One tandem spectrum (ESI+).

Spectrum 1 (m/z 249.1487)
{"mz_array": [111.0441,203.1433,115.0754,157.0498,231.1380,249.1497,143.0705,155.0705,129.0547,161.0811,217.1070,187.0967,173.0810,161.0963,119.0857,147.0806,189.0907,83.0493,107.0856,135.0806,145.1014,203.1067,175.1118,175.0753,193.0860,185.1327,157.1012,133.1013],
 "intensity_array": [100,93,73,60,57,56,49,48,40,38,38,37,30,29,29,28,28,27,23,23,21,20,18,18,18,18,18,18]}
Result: Composition C15H21O3+; not identified further. It comes off at 5.6 min.
Fragment ions: 83.0493: C5H7O+; 107.0856: C8H11+; 111.0441: C6H7O2+; 115.0754: C6H11O2+; 119.0857: C9H11+; 129.0547: C6H9O3+; 133.1013: C10H13+; 135.0806: C9H11O+; 143.0705: C7H11O3+; 145.1014: C11H13+; 147.0806: C10H11O+; 155.0705: C8H11O3+; 157.1012: C12H13+; 161.0963: C11H13O+; 175.0753: C11H11O2+; 175.1118: C12H15O+; 185.1327: C14H17+; 189.0907: C12H13O2+; 193.0860: C11H13O3+; 203.1067: C13H15O2+; 203.1433: C14H19O+; 231.1380: C15H19O2+; 249.1497: C15H21O3+ precursor

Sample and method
Source given for the study: environmental samples
Acquired on: Q Exactive
Study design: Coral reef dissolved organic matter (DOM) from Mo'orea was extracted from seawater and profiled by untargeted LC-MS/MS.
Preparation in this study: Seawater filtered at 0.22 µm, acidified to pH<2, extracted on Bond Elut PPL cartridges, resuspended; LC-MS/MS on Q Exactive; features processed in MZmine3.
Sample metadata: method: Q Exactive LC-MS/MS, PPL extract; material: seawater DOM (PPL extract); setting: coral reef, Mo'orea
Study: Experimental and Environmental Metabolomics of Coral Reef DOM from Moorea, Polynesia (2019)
